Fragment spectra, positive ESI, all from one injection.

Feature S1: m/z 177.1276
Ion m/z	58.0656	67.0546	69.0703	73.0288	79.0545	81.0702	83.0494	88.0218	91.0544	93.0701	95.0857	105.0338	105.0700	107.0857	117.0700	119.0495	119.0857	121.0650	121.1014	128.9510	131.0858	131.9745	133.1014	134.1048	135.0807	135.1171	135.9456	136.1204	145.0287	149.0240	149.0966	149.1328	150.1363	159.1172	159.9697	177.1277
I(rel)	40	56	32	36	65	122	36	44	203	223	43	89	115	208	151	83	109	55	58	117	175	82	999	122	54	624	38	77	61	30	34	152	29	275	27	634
Ion formula C12H17O+; adduct and structure open. Confidence 1.00. Eluted at 149 s.
Peak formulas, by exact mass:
67.0546 C5H7+ (C7H10O lost)
79.0545 C6H7+ (C6H10O lost)
81.0702 C6H9+ (C6H8O lost)
91.0544 C7H7+ (C5H10O lost)
93.0701 C7H9+ (C5H8O lost)
95.0857 C7H11+ (C5H6O lost)
105.0338 C7H5O+ (C5H12 lost)
105.0700 C8H9+ (C4H8O lost)
107.0857 C8H11+ (C4H6O lost)
117.0700 C9H9+ (C3H8O lost)
119.0495 C8H7O+ (C4H10 lost)
119.0857 C9H11+ (C3H6O lost)
121.0650 C8H9O+ (C4H8 lost)
131.0858 C10H11+ (C2H6O lost)
133.1014 C10H13+ (C2H4O lost)
135.0807 C9H11O+ (C3H6 lost)
135.1171 C10H15+ (C2H2O lost)
149.1328 C11H17+ (CO lost)
159.1172 C12H15+ (H2O lost)
177.1277 C12H17O+ (precursor)

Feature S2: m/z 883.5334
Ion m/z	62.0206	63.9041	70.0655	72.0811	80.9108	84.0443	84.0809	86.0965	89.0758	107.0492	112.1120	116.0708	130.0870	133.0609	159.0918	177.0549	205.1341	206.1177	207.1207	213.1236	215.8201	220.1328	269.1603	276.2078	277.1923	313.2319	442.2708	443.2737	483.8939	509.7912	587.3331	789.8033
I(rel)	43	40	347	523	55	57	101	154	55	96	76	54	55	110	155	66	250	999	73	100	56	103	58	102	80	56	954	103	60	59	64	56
Ion formula C50H71N6O8+; adduct and structure open. Confidence 0.91. Eluted at 151 s.
Peak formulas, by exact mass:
70.0655 C4H8N+
72.0811 C4H10N+
84.0443 C4H6NO+
84.0809 C5H10N+
86.0965 C5H12N+
107.0492 C7H7O+
112.1120 C7H14N+
116.0708 C5H10NO2+
130.0870 C6H12NO2+
133.0609 C4H9N2O3+
159.0918 C10H11N2+
177.0549 C10H9O3+
205.1341 C12H17N2O+
206.1177 C12H16NO2+
213.1236 C10H17N2O3+
220.1328 C13H18NO2+
276.2078 C16H26N3O+
277.1923 C16H25N2O2+
442.2708 C25H36N3O4+

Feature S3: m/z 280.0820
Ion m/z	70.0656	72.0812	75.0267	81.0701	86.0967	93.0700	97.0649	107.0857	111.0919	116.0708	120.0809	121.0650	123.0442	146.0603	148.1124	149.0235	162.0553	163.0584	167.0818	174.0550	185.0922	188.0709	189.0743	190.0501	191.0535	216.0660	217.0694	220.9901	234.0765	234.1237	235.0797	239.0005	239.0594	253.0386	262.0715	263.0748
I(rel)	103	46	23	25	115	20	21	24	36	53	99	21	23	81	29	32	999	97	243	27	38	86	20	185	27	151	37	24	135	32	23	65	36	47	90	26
Ion C13H14NO6+, likely [M+H]+ of C13H13NO6; structure open. Confidence 0.97. Eluted at 152 s.
Peak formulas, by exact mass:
70.0656 C4H8N+
116.0708 C5H10NO2+ (C8H4O4 lost)
120.0809 C8H10N+ (C5H4O6 lost)
146.0603 C9H8NO+ (C4H6O5 lost)
162.0553 C9H8NO2+ (C4H6O4 lost)
188.0709 C11H10NO2+ (C2H4O4 lost)
190.0501 C10H8NO3+ (C3H6O3 lost)
216.0660 C12H10NO3+ (CH2O2 + H2O lost)
234.0765 C12H12NO4+ (CH2O2 lost)
262.0715 C13H12NO5+ (H2O lost)

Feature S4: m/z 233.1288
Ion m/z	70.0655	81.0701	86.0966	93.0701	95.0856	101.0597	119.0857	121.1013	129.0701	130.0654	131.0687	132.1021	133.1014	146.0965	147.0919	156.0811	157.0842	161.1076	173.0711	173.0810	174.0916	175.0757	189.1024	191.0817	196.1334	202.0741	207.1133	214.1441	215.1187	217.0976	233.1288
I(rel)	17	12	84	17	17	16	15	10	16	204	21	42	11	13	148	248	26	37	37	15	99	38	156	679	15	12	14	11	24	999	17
Ion formula C13H17N2O2+; adduct and structure open. Confidence 0.96. Eluted at 156 s.
Peak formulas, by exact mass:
86.0966 C5H12N+ (C8H5NO2 lost)
130.0654 C9H8N+ (C4H9NO2 lost)
147.0919 C9H11N2+ (C4H6O2 lost)
156.0811 C11H10N+ (C2H7NO2 lost)
174.0916 C11H12NO+ (C2H5NO lost)
189.1024 C11H13N2O+ (C2H4O lost)
191.0817 C10H11N2O2+ (C3H6 lost)
217.0976 C12H13N2O2+ (CH4 lost)
233.1288 C13H17N2O2+ (precursor)

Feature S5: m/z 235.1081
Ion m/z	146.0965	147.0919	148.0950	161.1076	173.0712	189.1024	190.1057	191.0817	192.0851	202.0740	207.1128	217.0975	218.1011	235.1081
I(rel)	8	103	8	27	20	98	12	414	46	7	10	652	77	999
Ion formula C12H15N2O3+; adduct and structure open. Confidence 1.00. Eluted at 158 s.
Peak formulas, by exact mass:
147.0919 C9H11N2+ (C3H4O3 lost)
161.1076 C10H13N2+ (C2H2O3 lost)
189.1024 C11H13N2O+ (CH2O2 lost)
191.0817 C10H11N2O2+ (C2H4O lost)
217.0975 C12H13N2O2+ (H2O lost)
235.1081 C12H15N2O3+ (precursor)

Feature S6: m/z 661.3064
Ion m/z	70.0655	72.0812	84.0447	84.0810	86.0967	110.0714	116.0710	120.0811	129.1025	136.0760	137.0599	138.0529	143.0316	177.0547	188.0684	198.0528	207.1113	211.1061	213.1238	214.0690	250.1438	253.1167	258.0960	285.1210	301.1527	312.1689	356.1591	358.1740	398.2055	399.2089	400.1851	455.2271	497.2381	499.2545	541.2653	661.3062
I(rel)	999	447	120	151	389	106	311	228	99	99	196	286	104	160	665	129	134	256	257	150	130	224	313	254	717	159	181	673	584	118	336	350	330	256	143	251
Ion C30H46N4NaO11+, likely [M+Na]+ of C30H46N4O11; structure open. Class: Carboxylic acids and derivatives. Confidence 0.93. Eluted at 158 s.
Ranked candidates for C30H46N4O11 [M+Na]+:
CC(C)CC(NC(=O)C(NCC(=O)C(O)C(O)C(O)CO)C(C)O)C(=O)NC(Cc1ccccc1)C(=O)N1CCCC1C(=O)O (in silico), p=0.15
none of these, p=0.85
Peak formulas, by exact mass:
70.0655 C4H8N+
72.0812 C4H10N+
84.0447 C4H6NO+
84.0810 C5H10N+
86.0967 C5H12N+
110.0714 C5H8N3+
116.0710 C5H10NO2+
120.0811 C8H10N+
129.1025 C6H13N2O+
136.0760 C8H10NO+
137.0599 C8H9O2+
138.0529 C5H9NNaO2+
143.0316 C4H8NaO4+
177.0547 C10H9O3+
188.0684 C9H11NNaO2+
198.0528 C10H9NNaO2+
207.1113 C9H16N2NaO2+
211.1061 C8H16N2NaO3+
213.1238 C10H17N2O3+
214.0690 C7H13NNaO5+
250.1438 C14H20NO3+
253.1167 C10H18N2NaO4+
285.1210 C14H18N2NaO3+
301.1527 C15H22N2NaO3+
312.1689 C16H23N3NaO2+
356.1591 C17H23N3NaO4+
358.1740 C17H25N3NaO4+
398.2055 C20H29N3NaO4+
400.1851 C19H27N3NaO5+
661.3062 C30H46N4NaO11+ (precursor)

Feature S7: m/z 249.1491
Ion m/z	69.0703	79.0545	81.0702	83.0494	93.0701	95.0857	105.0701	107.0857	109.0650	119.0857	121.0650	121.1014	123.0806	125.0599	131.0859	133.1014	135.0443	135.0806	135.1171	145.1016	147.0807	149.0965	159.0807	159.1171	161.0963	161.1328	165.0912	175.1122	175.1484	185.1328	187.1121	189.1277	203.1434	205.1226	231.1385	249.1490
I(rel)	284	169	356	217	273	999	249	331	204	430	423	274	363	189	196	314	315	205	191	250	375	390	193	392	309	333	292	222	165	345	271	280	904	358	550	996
Ion formula C15H21O3+; adduct and structure open. Confidence 1.00. Eluted at 160 s.
Peak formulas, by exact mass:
69.0703 C5H9+ (C10H12O3 lost)
79.0545 C6H7+ (C9H14O3 lost)
81.0702 C6H9+ (C9H12O3 lost)
83.0494 C5H7O+ (C10H14O2 lost)
93.0701 C7H9+ (C8H12O3 lost)
95.0857 C7H11+ (C8H10O3 lost)
105.0701 C8H9+ (C7H12O3 lost)
107.0857 C8H11+ (C7H10O3 lost)
109.0650 C7H9O+ (C8H12O2 lost)
119.0857 C9H11+ (C6H10O3 lost)
121.0650 C8H9O+ (C7H12O2 lost)
123.0806 C8H11O+ (C7H10O2 lost)
125.0599 C7H9O2+ (C8H12O lost)
131.0859 C10H11+ (C5H10O3 lost)
133.1014 C10H13+ (C5H8O3 lost)
135.0443 C8H7O2+ (C7H14O lost)
135.0806 C9H11O+ (C6H10O2 lost)
135.1171 C10H15+ (C5H6O3 lost)
145.1016 C11H13+ (C4H8O3 lost)
147.0807 C10H11O+ (C5H10O2 lost)
149.0965 C10H13O+ (C5H8O2 lost)
159.0807 C11H11O+ (C4H10O2 lost)
159.1171 C12H15+ (C3H6O3 lost)
161.0963 C11H13O+ (C4H8O2 lost)
161.1328 C12H17+ (C3H4O3 lost)
165.0912 C10H13O2+ (C5H8O lost)
175.1122 C12H15O+ (C3H6O2 lost)
175.1484 C13H19+ (C2H2O3 lost)
185.1328 C14H17+ (CH2O2 + H2O lost)
187.1121 C13H15O+ (C2H6O2 lost)
189.1277 C13H17O+ (C2H4O2 lost)
203.1434 C14H19O+ (CH2O2 lost)
205.1226 C13H17O2+ (C2H4O lost)
231.1385 C15H19O2+ (H2O lost)
249.1490 C15H21O3+ (precursor)

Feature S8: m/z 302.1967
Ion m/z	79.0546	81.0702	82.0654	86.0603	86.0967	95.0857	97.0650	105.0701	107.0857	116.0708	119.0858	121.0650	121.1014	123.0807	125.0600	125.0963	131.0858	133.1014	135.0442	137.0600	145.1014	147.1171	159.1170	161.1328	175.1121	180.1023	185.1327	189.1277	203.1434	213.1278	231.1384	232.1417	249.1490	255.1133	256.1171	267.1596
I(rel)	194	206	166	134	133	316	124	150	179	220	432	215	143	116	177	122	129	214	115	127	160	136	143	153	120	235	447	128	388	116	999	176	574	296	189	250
Ion formula C15H28NO5+; adduct and structure open. Confidence 0.99. Eluted at 161 s.
Peak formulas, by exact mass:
79.0546 C6H7+
81.0702 C6H9+
95.0857 C7H11+
97.0650 C6H9O+
105.0701 C8H9+ (C7H19NO5 lost)
107.0857 C8H11+ (C7H17NO5 lost)
119.0858 C9H11+ (C6H17NO5 lost)
121.0650 C8H9O+ (C7H19NO4 lost)
123.0807 C8H11O+ (C7H17NO4 lost)
125.0600 C7H9O2+ (C8H19NO3 lost)
125.0963 C8H13O+ (C7H15NO4 lost)
131.0858 C10H11+ (C5H17NO5 lost)
133.1014 C10H13+ (C5H15NO5 lost)
135.0442 C8H7O2+ (C7H21NO3 lost)
137.0600 C8H9O2+ (C7H19NO3 lost)
145.1014 C11H13+ (C4H15NO5 lost)
147.1171 C11H15+ (C4H13NO5 lost)
159.1170 C12H15+ (C3H13NO5 lost)
161.1328 C12H17+ (C3H11NO5 lost)
175.1121 C12H15O+ (C3H13NO4 lost)
185.1327 C14H17+ (CH11NO5 lost)
189.1277 C13H17O+ (C2H11NO4 lost)
203.1434 C14H19O+ (CH9NO4 lost)
213.1278 C15H17O+ (H11NO4 lost)
231.1384 C15H19O2+ (H9NO3 lost)
249.1490 C15H21O3+ (2 H2O + NH3 lost)
267.1596 C15H23O4+ (H2O + NH3 lost)

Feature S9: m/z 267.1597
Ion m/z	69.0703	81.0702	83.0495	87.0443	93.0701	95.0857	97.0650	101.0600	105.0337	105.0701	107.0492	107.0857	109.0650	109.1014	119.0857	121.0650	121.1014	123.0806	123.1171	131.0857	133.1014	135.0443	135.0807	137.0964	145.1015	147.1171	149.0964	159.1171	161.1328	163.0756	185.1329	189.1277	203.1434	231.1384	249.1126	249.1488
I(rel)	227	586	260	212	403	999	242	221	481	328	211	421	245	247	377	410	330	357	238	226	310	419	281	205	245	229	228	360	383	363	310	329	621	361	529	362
Ion formula C15H23O4+; adduct and structure open. Class: Prenol lipids. Confidence 1.00. Possibly an in-source product of S8. Eluted at 161 s.
Peak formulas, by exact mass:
69.0703 C5H9+ (C10H14O4 lost)
81.0702 C6H9+ (C9H14O4 lost)
83.0495 C5H7O+ (C10H16O3 lost)
87.0443 C4H7O2+ (C11H16O2 lost)
93.0701 C7H9+ (C8H14O4 lost)
95.0857 C7H11+ (C8H12O4 lost)
97.0650 C6H9O+ (C9H14O3 lost)
101.0600 C5H9O2+ (C10H14O2 lost)
105.0337 C7H5O+ (C8H18O3 lost)
105.0701 C8H9+ (C7H14O4 lost)
107.0492 C7H7O+ (C8H16O3 lost)
107.0857 C8H11+ (C7H12O4 lost)
109.0650 C7H9O+ (C8H14O3 lost)
109.1014 C8H13+ (C7H10O4 lost)
119.0857 C9H11+ (C6H12O4 lost)
121.0650 C8H9O+ (C7H14O3 lost)
123.0806 C8H11O+ (C7H12O3 lost)
123.1171 C9H15+ (C6H8O4 lost)
131.0857 C10H11+ (C5H12O4 lost)
133.1014 C10H13+ (C5H10O4 lost)
135.0443 C8H7O2+ (C7H16O2 lost)
135.0807 C9H11O+ (C6H12O3 lost)
137.0964 C9H13O+ (C6H10O3 lost)
145.1015 C11H13+ (C4H10O4 lost)
147.1171 C11H15+ (C4H8O4 lost)
149.0964 C10H13O+ (C5H10O3 lost)
159.1171 C12H15+ (C3H8O4 lost)
161.1328 C12H17+ (C3H6O4 lost)
163.0756 C10H11O2+ (C5H12O2 lost)
185.1329 C14H17+ (CH6O4 lost)
189.1277 C13H17O+ (C2H6O3 lost)
203.1434 C14H19O+ (CH2O2 + H2O lost)
231.1384 C15H19O2+ (2 H2O lost)
249.1488 C15H21O3+ (H2O lost)

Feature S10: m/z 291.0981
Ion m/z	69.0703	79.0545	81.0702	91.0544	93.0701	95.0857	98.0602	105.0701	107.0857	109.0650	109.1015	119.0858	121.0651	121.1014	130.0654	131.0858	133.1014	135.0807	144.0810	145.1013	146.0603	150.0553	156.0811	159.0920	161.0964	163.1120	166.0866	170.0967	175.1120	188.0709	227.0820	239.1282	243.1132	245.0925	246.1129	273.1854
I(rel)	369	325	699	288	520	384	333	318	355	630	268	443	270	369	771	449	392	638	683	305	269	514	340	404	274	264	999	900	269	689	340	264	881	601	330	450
Ion C14H15N2O5+, likely [M+H]+ of C14H14N2O5; structure open. Confidence 0.91. Eluted at 162 s.
Ranked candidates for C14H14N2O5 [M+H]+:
Malonyltryptophan, O=C(O)CC(=O)NC(Cc1c[nH]c2ccccc12)C(=O)O, p=0.11
O=C(CO)C(=O)NC(Cc1c[nH]c2ccccc12)C(=O)O (in silico), p=0.03
none of these, p=0.86
Peak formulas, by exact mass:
69.0703 C5H9+
79.0545 C6H7+
81.0702 C6H9+
91.0544 C7H7+
93.0701 C7H9+ (C7H6N2O5 lost)
95.0857 C7H11+ (C7H4N2O5 lost)
98.0602 C5H8NO+ (C9H7NO4 lost)
105.0701 C8H9+ (C6H6N2O5 lost)
107.0857 C8H11+ (C6H4N2O5 lost)
109.0650 C7H9O+ (C7H6N2O4 lost)
119.0858 C9H11+ (C5H4N2O5 lost)
121.0651 C8H9O+ (C6H6N2O4 lost)
130.0654 C9H8N+ (C5H7NO5 lost)
131.0858 C10H11+ (C4H4N2O5 lost)
133.1014 C10H13+ (C4H2N2O5 lost)
135.0807 C9H11O+ (C5H4N2O4 lost)
144.0810 C10H10N+ (C4H5NO5 lost)
145.1013 C11H13+ (C3H2N2O5 lost)
146.0603 C9H8NO+ (C5H7NO4 lost)
150.0553 C8H8NO2+ (C6H7NO3 lost)
156.0811 C11H10N+ (C3H5NO5 lost)
159.0920 C10H11N2+ (C4H4O5 lost)
161.0964 C11H13O+ (C3H2N2O4 lost)
163.1120 C11H15O+ (C3N2O4 lost)
166.0866 C9H12NO2+ (C5H3NO3 lost)
170.0967 C12H12N+ (C2H3NO5 lost)
175.1120 C12H15O+ (C2N2O4 lost)
188.0709 C11H10NO2+ (C3H5NO3 lost)
227.0820 C13H11N2O2+ (CH2O2 + H2O lost)
245.0925 C13H13N2O3+ (CH2O2 lost)

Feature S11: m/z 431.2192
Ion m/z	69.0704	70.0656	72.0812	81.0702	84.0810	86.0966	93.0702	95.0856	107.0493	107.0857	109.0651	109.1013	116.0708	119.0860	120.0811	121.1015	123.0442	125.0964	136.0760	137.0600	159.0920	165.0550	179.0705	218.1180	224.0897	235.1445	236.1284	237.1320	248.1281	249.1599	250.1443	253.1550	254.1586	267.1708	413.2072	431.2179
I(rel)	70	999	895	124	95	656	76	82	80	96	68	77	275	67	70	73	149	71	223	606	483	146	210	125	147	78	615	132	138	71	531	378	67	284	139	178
Ion C23H31N2O6+, likely [M+H]+ of C23H30N2O6; structure open. Class: Phenols. Confidence 0.93. Eluted at 163 s.
Ranked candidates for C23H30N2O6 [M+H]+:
COc1cc(CCC(=O)NCCCCNC(=O)CCc2ccc(O)c(O)c2)ccc1O (in silico), p=0.15
COc1ccc(CCC(=O)NCCCCNC(=O)CCc2ccc(O)c(O)c2)cc1O (in silico), p=0.03
none of these, p=0.82
Peak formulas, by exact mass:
69.0704 C5H9+
70.0656 C4H8N+
72.0812 C4H10N+
81.0702 C6H9+
84.0810 C5H10N+
86.0966 C5H12N+
93.0702 C7H9+
95.0856 C7H11+
107.0493 C7H7O+
107.0857 C8H11+
109.0651 C7H9O+
109.1013 C8H13+
116.0708 C5H10NO2+
119.0860 C9H11+
120.0811 C8H10N+
123.0442 C7H7O2+
125.0964 C8H13O+
136.0760 C8H10NO+
137.0600 C8H9O2+
159.0920 C10H11N2+
165.0550 C9H9O3+
179.0705 C10H11O3+
218.1180 C13H16NO2+
235.1445 C13H19N2O2+ (C10H12O4 lost)
236.1284 C13H18NO3+ (C10H13NO3 lost)
248.1281 C14H18NO3+ (C9H13NO3 lost)
249.1599 C14H21N2O2+ (C9H10O4 lost)
250.1443 C14H20NO3+ (C9H11NO3 lost)
253.1550 C13H21N2O3+ (C10H10O3 lost)
267.1708 C14H23N2O3+ (C9H8O3 lost)
413.2072 C23H29N2O5+ (H2O lost)
431.2179 C23H31N2O6+ (precursor)

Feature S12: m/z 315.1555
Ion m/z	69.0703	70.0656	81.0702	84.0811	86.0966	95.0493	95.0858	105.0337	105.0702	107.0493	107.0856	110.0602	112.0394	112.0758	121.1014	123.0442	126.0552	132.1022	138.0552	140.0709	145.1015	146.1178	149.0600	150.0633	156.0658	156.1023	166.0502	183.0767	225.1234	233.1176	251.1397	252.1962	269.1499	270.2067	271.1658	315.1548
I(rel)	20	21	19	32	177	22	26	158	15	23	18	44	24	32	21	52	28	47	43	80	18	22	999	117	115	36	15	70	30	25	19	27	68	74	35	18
Tentative composition C14H23N2O6+. Confidence 0.70. Eluted at 164 s.
Peak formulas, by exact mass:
86.0966 C5H12N+
105.0337 C7H5O+
110.0602 C6H8NO+
123.0442 C7H7O2+ (C7H16N2O4 lost)
132.1022 C6H14NO2+ (C8H9NO4 lost)
138.0552 C7H8NO2+ (C7H15NO4 lost)
140.0709 C7H10NO2+ (C7H13NO4 lost)
149.0600 C9H9O2+ (C5H14N2O4 lost)
156.0658 C7H10NO3+ (C7H13NO3 lost)
183.0767 C8H11N2O3+ (C6H12O3 lost)
269.1499 C13H21N2O4+ (CH2O2 lost)
315.1548 C14H23N2O6+ (precursor)

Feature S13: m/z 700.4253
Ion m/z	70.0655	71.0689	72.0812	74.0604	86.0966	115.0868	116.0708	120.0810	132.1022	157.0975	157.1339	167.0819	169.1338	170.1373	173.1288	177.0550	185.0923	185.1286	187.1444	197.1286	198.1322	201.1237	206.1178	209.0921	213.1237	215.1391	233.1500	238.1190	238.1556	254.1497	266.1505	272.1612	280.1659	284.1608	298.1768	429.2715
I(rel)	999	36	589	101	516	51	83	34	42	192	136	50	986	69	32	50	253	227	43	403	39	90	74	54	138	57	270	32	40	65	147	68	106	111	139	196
Ion C32H58N7O10+, likely [M+H]+ of C32H57N7O10; structure open. Confidence 0.98. Eluted at 167 s.
Peak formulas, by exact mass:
70.0655 C4H8N+
72.0812 C4H10N+
74.0604 C3H8NO+
86.0966 C5H12N+
115.0868 C5H11N2O+
116.0708 C5H10NO2+
132.1022 C6H14NO2+
157.0975 C7H13N2O2+
157.1339 C8H17N2O+
167.0819 C8H11N2O2+
169.1338 C9H17N2O+
177.0550 C10H9O3+
185.0923 C8H13N2O3+
185.1286 C9H17N2O2+
187.1444 C9H19N2O2+
197.1286 C10H17N2O2+
201.1237 C9H17N2O3+
206.1178 C12H16NO2+
209.0921 C10H13N2O3+
213.1237 C10H17N2O3+
215.1391 C10H19N2O3+
233.1500 C10H21N2O4+
254.1497 C12H20N3O3+
266.1505 C13H20N3O3+
272.1612 C12H22N3O4+
280.1659 C14H22N3O3+
284.1608 C13H22N3O4+
298.1768 C14H24N3O4+

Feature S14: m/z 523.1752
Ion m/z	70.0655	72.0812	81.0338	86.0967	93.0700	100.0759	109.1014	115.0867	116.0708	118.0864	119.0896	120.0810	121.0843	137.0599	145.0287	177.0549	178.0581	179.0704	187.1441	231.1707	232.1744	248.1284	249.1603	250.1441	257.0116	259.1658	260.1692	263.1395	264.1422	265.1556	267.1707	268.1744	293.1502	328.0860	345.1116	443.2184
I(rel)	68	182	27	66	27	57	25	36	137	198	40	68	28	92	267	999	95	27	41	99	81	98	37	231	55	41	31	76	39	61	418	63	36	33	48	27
Ion C24H31N2O9S+, likely [M+H]+ of C24H30N2O9S; structure open. Class: Cinnamic acids and derivatives. Confidence 0.92. Eluted at 169 s.
Ranked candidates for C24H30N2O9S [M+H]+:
COc1cc(CCC(=O)NCCCCNC(=O)C=Cc2ccc(OS(=O)(=O)O)c(OC)c2)ccc1O (in silico), p=0.18
none of these, p=0.82
Peak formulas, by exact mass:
70.0655 C4H8N+
72.0812 C4H10N+
86.0967 C5H12N+
100.0759 C5H10NO+
116.0708 C5H10NO2+
118.0864 C5H12NO2+
120.0810 C8H10N+
137.0599 C8H9O2+
145.0287 C9H5O2+
177.0549 C10H9O3+
187.1441 C9H19N2O2+
231.1707 C11H23N2O3+
248.1284 C14H18NO3+
250.1441 C14H20NO3+
257.0116 C10H9O6S+
259.1658 C12H23N2O4+
263.1395 C14H19N2O3+
265.1556 C14H21N2O3+
267.1707 C14H23N2O3+

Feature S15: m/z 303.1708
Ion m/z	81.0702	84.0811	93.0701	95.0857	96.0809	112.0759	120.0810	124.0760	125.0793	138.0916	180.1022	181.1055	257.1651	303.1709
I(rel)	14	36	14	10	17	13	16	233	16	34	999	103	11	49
Tentative composition C17H23N2O3+. Confidence 0.53. Eluted at 170 s.
Peak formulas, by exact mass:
124.0760 C7H10NO+ (C10H13NO2 lost)
180.1022 C10H14NO2+ (C7H9NO lost)
303.1709 C17H23N2O3+ (precursor)

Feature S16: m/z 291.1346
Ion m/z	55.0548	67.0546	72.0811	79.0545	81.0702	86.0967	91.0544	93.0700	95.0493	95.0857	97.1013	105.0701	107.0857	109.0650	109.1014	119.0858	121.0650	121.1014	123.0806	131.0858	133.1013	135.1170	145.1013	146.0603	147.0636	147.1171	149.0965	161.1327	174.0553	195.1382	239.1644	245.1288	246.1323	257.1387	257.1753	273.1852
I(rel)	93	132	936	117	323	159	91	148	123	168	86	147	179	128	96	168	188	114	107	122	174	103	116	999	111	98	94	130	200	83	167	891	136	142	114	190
Ion C15H19N2O4+, likely [M+H]+ of C15H18N2O4; structure open. Class: Carboxylic acids and derivatives. Confidence 0.94. Eluted at 173 s.
Peak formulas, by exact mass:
55.0548 C4H7+
67.0546 C5H7+
72.0811 C4H10N+
79.0545 C6H7+
81.0702 C6H9+
86.0967 C5H12N+
91.0544 C7H7+
93.0700 C7H9+ (C8H10N2O4 lost)
95.0493 C6H7O+ (C9H12N2O3 lost)
95.0857 C7H11+ (C8H8N2O4 lost)
97.1013 C7H13+ (C8H6N2O4 lost)
105.0701 C8H9+ (C7H10N2O4 lost)
107.0857 C8H11+ (C7H8N2O4 lost)
109.0650 C7H9O+ (C8H10N2O3 lost)
109.1014 C8H13+ (C7H6N2O4 lost)
119.0858 C9H11+ (C6H8N2O4 lost)
121.0650 C8H9O+ (C7H10N2O3 lost)
123.0806 C8H11O+ (C7H8N2O3 lost)
131.0858 C10H11+ (C5H8N2O4 lost)
133.1013 C10H13+ (C5H6N2O4 lost)
135.1170 C10H15+ (C5H4N2O4 lost)
145.1013 C11H13+ (C4H6N2O4 lost)
146.0603 C9H8NO+ (C6H11NO3 lost)
147.1171 C11H15+ (C4H4N2O4 lost)
149.0965 C10H13O+ (C5H6N2O3 lost)
161.1327 C12H17+ (C3H2N2O4 lost)
174.0553 C10H8NO2+ (C5H11NO2 lost)
195.1382 C12H19O2+ (C3N2O2 lost)
245.1288 C14H17N2O2+ (CH2O2 lost)

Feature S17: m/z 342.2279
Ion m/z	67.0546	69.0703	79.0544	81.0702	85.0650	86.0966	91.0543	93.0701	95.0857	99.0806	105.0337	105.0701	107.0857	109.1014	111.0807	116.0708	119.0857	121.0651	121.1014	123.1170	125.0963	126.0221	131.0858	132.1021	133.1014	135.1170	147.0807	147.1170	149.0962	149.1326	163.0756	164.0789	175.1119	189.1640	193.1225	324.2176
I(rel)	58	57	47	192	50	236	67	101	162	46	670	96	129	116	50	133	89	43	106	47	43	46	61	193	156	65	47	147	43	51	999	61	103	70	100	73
Ion C18H32NO5+, likely [M+H]+ of C18H31NO5; structure open. Class: Carboxylic acids and derivatives. Confidence 0.96. Eluted at 177 s.
Peak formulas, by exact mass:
67.0546 C5H7+
69.0703 C5H9+
79.0544 C6H7+
81.0702 C6H9+
85.0650 C5H9O+
86.0966 C5H12N+
91.0543 C7H7+
93.0701 C7H9+
95.0857 C7H11+
99.0806 C6H11O+
105.0337 C7H5O+
105.0701 C8H9+
107.0857 C8H11+
109.1014 C8H13+
111.0807 C7H11O+
116.0708 C5H10NO2+
119.0857 C9H11+
121.0651 C8H9O+
123.1170 C9H15+
125.0963 C8H13O+
131.0858 C10H11+
132.1021 C6H14NO2+
133.1014 C10H13+
135.1170 C10H15+
147.0807 C10H11O+ (C8H21NO4 lost)
147.1170 C11H15+ (C7H17NO5 lost)
149.0962 C10H13O+ (C8H19NO4 lost)
149.1326 C11H17+ (C7H15NO5 lost)
163.0756 C10H11O2+ (C8H21NO3 lost)
175.1119 C12H15O+ (C6H17NO4 lost)
189.1640 C14H21+ (C4H11NO5 lost)
193.1225 C12H17O2+ (C6H15NO3 lost)
324.2176 C18H30NO4+ (H2O lost)

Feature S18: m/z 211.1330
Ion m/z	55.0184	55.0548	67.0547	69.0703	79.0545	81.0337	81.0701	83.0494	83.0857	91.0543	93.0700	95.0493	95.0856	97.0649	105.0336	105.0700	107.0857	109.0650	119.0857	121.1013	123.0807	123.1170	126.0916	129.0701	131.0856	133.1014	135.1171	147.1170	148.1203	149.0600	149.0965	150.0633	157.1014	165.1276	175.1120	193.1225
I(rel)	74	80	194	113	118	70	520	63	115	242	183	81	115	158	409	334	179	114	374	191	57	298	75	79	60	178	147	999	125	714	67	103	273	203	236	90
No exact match. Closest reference: FA 12:2;O2 ([M+H]+ 229.1434), shifted by -18.0106 (-H2O). Ion formula C12H19O3+. The scaffold is a hypothesis. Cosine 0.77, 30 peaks. Eluted at 178 s.
Peak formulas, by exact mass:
55.0184 C3H3O+ (C9H16O2 lost)
55.0548 C4H7+ (C8H12O3 lost)
67.0547 C5H7+ (C7H12O3 lost)
69.0703 C5H9+ (C7H10O3 lost)
79.0545 C6H7+ (C6H12O3 lost)
81.0701 C6H9+ (C6H10O3 lost)
83.0494 C5H7O+ (C7H12O2 lost)
83.0857 C6H11+ (C6H8O3 lost)
91.0543 C7H7+ (C5H12O3 lost)
93.0700 C7H9+ (C5H10O3 lost)
95.0493 C6H7O+ (C6H12O2 lost)
95.0856 C7H11+ (C5H8O3 lost)
97.0649 C6H9O+ (C6H10O2 lost)
105.0700 C8H9+ (C4H10O3 lost)
107.0857 C8H11+ (C4H8O3 lost)
109.0650 C7H9O+ (C5H10O2 lost)
119.0857 C9H11+ (C3H8O3 lost)
123.0807 C8H11O+ (C4H8O2 lost)
123.1170 C9H15+ (C3H4O3 lost)
129.0701 C10H9+ (C2H10O3 lost)
133.1014 C10H13+ (C2H6O3 lost)
147.1170 C11H15+ (CH2O2 + H2O lost)
157.1014 C12H13+ (3 H2O lost)
165.1276 C11H17O+ (CH2O2 lost)
175.1120 C12H15O+ (2 H2O lost)
193.1225 C12H17O2+ (H2O lost)

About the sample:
Source: Mus musculus
Acquired on: Q Exactive
Run details: method: C18 positive mode DDA Q Exactive; material: feces
Data set: Maternal Infant Mouse Antibiotics
Repository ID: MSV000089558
